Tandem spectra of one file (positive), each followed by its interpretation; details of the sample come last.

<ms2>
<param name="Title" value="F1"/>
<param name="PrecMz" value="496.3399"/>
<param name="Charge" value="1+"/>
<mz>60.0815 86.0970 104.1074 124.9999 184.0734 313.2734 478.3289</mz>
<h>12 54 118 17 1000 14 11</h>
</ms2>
Lipid: LPC 16:0 (C24H50NO7P, [M+H]+). Observed at 463 s. Collision energy 30.
Annotated peaks: 86.0970 C5H12N+ | 104.1074 C5H14NO+ | 184.0734 C5H15NO4P+

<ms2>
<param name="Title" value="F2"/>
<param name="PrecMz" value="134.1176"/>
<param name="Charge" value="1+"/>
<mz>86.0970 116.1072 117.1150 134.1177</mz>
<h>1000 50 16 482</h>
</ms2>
Composition C6H16NO2+; not identified further. Observed at 469 s. Collision energy 30.
Annotated peaks: 86.0970 C5H12N+ | 116.1072 C6H14NO+ | 134.1177 precursor

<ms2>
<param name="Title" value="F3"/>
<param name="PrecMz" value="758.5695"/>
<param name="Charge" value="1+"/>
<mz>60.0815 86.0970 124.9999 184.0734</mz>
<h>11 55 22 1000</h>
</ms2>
Lipid PC 34:2 (C42H80NO8P, [M+H]+); chains and positions are not fixed. Observed at 466 s. Collision energy 30.
Annotated peaks: 86.0970 C5H12N+ | 184.0734 C5H15NO4P+

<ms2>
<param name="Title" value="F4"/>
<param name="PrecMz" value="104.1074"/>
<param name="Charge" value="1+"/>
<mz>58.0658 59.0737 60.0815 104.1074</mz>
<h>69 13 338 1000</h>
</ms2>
C5H14NO, seen as [M]+; assigned to Choline, C[N+](C)(C)CCO. Class: Organonitrogen compounds. Observed at 459 s. Collision energy 30.
Structure candidates for C5H14NO [M]+, most likely first: Choline, C[N+](C)(C)CCO: 93% | none of these: 7%
Annotated peaks: 58.0658 C3H8N+ dimethyliminium | 60.0815 C3H10N+ protonated trimethylamine | 104.1074 precursor

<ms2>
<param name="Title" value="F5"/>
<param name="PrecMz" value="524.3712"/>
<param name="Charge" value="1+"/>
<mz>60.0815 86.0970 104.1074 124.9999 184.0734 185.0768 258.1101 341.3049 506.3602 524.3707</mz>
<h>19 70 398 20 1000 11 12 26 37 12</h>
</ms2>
Level 3: LPC 18:0 | C26H54NO7P | [M+H]+. Observed at 465 s. Collision energy 30.
Annotated peaks: 86.0970 C5H12N+ | 104.1074 C5H14NO+ | 184.0734 C5H15NO4P+ | 524.3707 precursor

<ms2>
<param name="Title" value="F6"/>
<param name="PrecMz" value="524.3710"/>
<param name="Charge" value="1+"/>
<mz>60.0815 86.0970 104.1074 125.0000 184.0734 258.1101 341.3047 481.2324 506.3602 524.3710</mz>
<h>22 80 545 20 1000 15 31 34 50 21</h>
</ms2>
LPC 18:0, C26H54NO7P, [M+H]+; lysophosphatidylcholine by its class-specific fragments. Observed at 469 s. Collision energy 30.
Annotated peaks: 86.0970 C5H12N+ | 104.1074 C5H14NO+ | 184.0734 C5H15NO4P+ | 506.3602 C26H53NO6P+ | 524.3710 precursor

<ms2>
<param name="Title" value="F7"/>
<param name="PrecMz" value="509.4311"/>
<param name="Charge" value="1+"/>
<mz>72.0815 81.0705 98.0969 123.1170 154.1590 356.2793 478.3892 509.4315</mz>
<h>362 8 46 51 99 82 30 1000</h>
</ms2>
[M+H]+, C30H56N2O4, CN1C(C)(C)CC(OC(=O)CCCCCCCCC(=O)OC2CC(C)(C)N(C)C(C)(C)C2)CC1(C)C, Bis(1,2,2,6,6-pentamethyl-4-piperidyl) sebacate [level 2]. Observed at 466 s. Collision energy 30.
Annotated peaks: 72.0815 C4H10N+ | 81.0705 C6H9+ | 98.0969 C6H12N+ | 123.1170 C9H15+ | 154.1590 C10H20N+ (*C1CC(C)(C)N(C)C(C)(C)C1) | 356.2793 C20H38NO4+ (*OC(=O)CCCCCCCCC(=O)OC1CC(C)(C)N(C)C(C)(C)C1) | 478.3892 C29H52NO4+ | 509.4315 precursor

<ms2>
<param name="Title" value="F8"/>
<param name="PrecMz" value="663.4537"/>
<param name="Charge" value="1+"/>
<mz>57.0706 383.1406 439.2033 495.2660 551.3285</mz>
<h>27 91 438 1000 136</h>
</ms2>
No confident match or formula. Observed at 459 s. Collision energy 30.

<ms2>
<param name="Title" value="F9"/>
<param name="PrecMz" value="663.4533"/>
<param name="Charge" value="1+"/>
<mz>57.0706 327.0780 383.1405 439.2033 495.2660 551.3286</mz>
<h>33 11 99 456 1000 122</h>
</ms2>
Not annotated. Observed at 466 s. Collision energy 30.

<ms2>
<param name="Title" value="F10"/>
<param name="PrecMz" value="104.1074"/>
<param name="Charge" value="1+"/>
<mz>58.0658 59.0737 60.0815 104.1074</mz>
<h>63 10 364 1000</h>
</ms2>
C5H14NO, seen as [M]+; assigned to Choline, C[N+](C)(C)CCO. Class: Organonitrogen compounds. Observed at 464 s. Collision energy 30.
Structure candidates for C5H14NO [M]+, most likely first: Choline, C[N+](C)(C)CCO: 93% | none of these: 7%
Annotated peaks: 58.0658 C3H8N+ dimethyliminium | 60.0815 C3H10N+ protonated trimethylamine | 104.1074 precursor

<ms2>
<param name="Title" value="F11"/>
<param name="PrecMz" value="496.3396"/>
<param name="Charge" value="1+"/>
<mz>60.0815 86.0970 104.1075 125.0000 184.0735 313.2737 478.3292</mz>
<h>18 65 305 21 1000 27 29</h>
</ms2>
[M+H]+ of LPC 16:0, C24H50NO7P (rule-based lipid annotation). Observed at 467 s. Collision energy 30.
Annotated peaks: 86.0970 C5H12N+ | 104.1075 C5H14NO+ | 184.0735 C5H15NO4P+

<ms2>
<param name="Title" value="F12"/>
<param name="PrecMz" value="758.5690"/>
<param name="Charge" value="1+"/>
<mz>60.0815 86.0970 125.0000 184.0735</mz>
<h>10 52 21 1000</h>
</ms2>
Lipid PC 34:2 (C42H80NO8P, [M+H]+); chains and positions are not fixed. Observed at 458 s. Collision energy 30.
Annotated peaks: 86.0970 C5H12N+ | 184.0735 C5H15NO4P+

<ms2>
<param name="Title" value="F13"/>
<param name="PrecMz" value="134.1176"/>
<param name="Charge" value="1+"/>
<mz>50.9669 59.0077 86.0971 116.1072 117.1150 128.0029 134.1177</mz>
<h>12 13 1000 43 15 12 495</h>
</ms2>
Composition C6H16NO2+; not identified further. Class: Organonitrogen compounds. Observed at 460 s. Collision energy 30.
Annotated peaks: 86.0971 C5H12N+ | 116.1072 C6H14NO+ | 134.1177 precursor

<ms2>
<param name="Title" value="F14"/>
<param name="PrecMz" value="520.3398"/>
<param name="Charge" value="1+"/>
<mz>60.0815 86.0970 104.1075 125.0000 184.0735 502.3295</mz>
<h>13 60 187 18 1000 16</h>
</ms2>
lysophosphatidylcholine; LPC 18:2; C26H50NO7P; [M+H]+. Observed at 466 s. Collision energy 30.
Annotated peaks: 86.0970 C5H12N+ | 104.1075 C5H14NO+ | 184.0735 C5H15NO4P+

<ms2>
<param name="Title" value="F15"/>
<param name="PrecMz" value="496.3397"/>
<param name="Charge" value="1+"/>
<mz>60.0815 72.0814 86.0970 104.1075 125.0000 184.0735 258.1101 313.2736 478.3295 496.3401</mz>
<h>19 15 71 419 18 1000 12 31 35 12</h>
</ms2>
[M+H]+ of LPC 16:0, C24H50NO7P (rule-based lipid annotation). Observed at 470 s. Collision energy 30.
Annotated peaks: 86.0970 C5H12N+ | 104.1075 C5H14NO+ | 184.0735 C5H15NO4P+ | 496.3401 precursor

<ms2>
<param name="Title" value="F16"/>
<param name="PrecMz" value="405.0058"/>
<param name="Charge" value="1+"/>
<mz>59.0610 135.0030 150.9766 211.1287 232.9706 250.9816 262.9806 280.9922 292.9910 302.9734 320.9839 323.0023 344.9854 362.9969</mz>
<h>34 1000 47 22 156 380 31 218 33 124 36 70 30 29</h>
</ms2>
Not annotated. Observed at 467 s. Collision energy 30.

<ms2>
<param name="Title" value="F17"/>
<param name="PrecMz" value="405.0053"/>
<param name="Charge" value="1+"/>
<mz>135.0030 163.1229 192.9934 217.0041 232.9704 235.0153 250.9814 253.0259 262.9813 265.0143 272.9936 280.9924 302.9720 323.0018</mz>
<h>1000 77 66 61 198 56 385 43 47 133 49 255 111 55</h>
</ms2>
No confident match or formula. Observed at 472 s. Collision energy 30.

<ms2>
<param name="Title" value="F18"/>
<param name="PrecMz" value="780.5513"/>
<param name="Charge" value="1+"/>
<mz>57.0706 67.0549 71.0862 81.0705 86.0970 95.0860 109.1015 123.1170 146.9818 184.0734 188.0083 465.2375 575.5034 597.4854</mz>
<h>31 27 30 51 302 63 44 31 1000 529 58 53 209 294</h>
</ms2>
C42H80NNaO8P+; most likely C42H80NO8P as [M+Na]+. No structure assigned. Observed at 456 s. Collision energy 30.
Annotated peaks: 81.0705 C6H9+ | 86.0970 C5H12N+ | 95.0860 C7H11+ | 109.1015 C8H13+ | 146.9818 C2H5NaO4P+ | 188.0083 C4H8NNaO4P+ | 465.2375 C23H39NaO6P+

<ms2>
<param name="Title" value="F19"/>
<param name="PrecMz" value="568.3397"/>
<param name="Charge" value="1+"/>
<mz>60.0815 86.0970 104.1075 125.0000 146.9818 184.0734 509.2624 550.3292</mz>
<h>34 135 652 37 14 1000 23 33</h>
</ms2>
[M+H]+ of LPC 22:6, C30H50NO7P (rule-based lipid annotation). Double-bond position and branching are not determined. Observed at 470 s. Collision energy 30.
Annotated peaks: 86.0970 C5H12N+ | 104.1075 C5H14NO+ | 184.0734 C5H15NO4P+

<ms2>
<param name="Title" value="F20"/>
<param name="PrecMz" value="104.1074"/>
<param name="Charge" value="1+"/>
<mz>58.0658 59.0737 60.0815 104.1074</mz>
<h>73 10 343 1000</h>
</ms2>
C5H14NO, seen as [M]+; assigned to Choline, C[N+](C)(C)CCO. Class: Organonitrogen compounds. Observed at 471 s. Collision energy 30.
Structure candidates for C5H14NO [M]+, most likely first: Choline, C[N+](C)(C)CCO: 93% | none of these: 7%
Annotated peaks: 58.0658 C3H8N+ dimethyliminium | 60.0815 C3H10N+ protonated trimethylamine | 104.1074 precursor

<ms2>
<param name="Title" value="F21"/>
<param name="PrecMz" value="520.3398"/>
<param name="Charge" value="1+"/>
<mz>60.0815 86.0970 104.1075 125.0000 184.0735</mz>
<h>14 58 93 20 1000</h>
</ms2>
LPC 18:2, C26H50NO7P, [M+H]+; lysophosphatidylcholine by its class-specific fragments. Observed at 463 s. Collision energy 30.
Annotated peaks: 86.0970 C5H12N+ | 104.1075 C5H14NO+ | 184.0735 C5H15NO4P+

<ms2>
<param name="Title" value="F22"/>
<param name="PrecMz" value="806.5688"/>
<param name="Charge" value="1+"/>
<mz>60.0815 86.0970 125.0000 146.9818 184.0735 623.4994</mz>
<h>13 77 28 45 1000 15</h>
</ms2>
Lipid PC 38:6 (C46H80NO8P, [M+H]+); chains and positions are not fixed. Observed at 459 s. Collision energy 30.
Annotated peaks: 86.0970 C5H12N+ | 184.0735 C5H15NO4P+

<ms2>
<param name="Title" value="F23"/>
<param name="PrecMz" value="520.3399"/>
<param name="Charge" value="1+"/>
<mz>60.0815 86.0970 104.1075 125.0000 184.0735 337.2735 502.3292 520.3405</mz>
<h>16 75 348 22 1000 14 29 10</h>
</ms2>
LPC 18:2, C26H50NO7P, [M+H]+; lysophosphatidylcholine by its class-specific fragments. Observed at 470 s. Collision energy 30.
Annotated peaks: 86.0970 C5H12N+ | 104.1075 C5H14NO+ | 184.0735 C5H15NO4P+ | 520.3405 precursor

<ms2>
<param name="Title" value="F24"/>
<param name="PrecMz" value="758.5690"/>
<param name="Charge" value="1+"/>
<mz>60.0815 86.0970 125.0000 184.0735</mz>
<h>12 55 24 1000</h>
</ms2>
Lipid PC 34:2 (C42H80NO8P, [M+H]+); chains and positions are not fixed. Observed at 462 s. Collision energy 30.
Annotated peaks: 86.0970 C5H12N+ | 184.0735 C5H15NO4P+

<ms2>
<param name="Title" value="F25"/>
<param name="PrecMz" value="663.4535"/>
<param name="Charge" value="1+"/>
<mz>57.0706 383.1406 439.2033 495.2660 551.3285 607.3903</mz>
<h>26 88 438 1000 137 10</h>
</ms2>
Unknown. Observed at 470 s. Collision energy 30.

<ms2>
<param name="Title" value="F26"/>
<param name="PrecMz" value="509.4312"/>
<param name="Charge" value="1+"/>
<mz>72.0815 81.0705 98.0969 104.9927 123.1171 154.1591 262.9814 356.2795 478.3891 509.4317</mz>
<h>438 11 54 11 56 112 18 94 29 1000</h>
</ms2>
Neutral formula C30H56N2O4 ([M+H]+); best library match Bis(1,2,2,6,6-pentamethyl-4-piperidyl) sebacate, SMILES CN1C(C)(C)CC(OC(=O)CCCCCCCCC(=O)OC2CC(C)(C)N(C)C(C)(C)C2)CC1(C)C. Observed at 458 s. Collision energy 30.
Annotated peaks: 72.0815 C4H10N+ | 81.0705 C6H9+ | 98.0969 C6H12N+ | 123.1171 C9H15+ | 154.1591 C10H20N+ (*C1CC(C)(C)N(C)C(C)(C)C1) | 356.2795 C20H38NO4+ (*OC(=O)CCCCCCCCC(=O)OC1CC(C)(C)N(C)C(C)(C)C1) | 478.3891 C29H52NO4+ | 509.4317 precursor

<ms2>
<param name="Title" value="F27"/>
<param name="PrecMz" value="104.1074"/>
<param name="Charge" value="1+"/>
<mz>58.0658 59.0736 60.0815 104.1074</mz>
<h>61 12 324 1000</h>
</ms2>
C5H14NO, seen as [M]+; assigned to Choline, C[N+](C)(C)CCO. Class: Organonitrogen compounds. Observed at 468 s. Collision energy 30.
Structure candidates for C5H14NO [M]+, most likely first: Choline, C[N+](C)(C)CCO: 93% | none of these: 7%
Annotated peaks: 58.0658 C3H8N+ dimethyliminium | 60.0815 C3H10N+ protonated trimethylamine | 104.1074 precursor

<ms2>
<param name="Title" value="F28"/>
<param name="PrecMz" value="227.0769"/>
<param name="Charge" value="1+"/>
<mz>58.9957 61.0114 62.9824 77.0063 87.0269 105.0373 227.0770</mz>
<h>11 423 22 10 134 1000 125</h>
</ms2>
Unassigned. Observed at 457 s. Collision energy 30.

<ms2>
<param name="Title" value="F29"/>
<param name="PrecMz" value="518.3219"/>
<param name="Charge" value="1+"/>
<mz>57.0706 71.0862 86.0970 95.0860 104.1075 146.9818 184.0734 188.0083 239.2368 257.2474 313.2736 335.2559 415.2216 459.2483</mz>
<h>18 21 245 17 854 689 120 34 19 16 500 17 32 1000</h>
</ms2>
Lipid LPC 16:0 (C24H50NO7P, [M+Na]+), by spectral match. Observed at 469 s. Collision energy 30.
Annotated peaks: 86.0970 C5H12N+ | 95.0860 C7H11+ | 104.1075 C5H14NO+ | 146.9818 C2H5NaO4P+ | 313.2736 C19H37O3+ | 459.2483 C21H41NaO7P+

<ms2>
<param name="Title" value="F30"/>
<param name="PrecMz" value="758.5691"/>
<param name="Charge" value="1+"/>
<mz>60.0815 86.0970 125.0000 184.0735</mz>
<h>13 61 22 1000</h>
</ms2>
Lipid PC 34:2 (C42H80NO8P, [M+H]+); chains and positions are not fixed. Observed at 469 s. Collision energy 30.
Annotated peaks: 86.0970 C5H12N+ | 184.0735 C5H15NO4P+

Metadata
Organism or sample type: Mus musculus
Instrument: Thermo Q Exactive HF-X Orbitrap
This injection: treatment: fed (control); method: HILIC positive mode; material: Liver; extract: acetonitrile/methanol/water 4/4/2; genotype: wild type; chromatography: HILIC; Merck ZIC-HILIC (2.1x100 mm, 3.5 μm)
Study: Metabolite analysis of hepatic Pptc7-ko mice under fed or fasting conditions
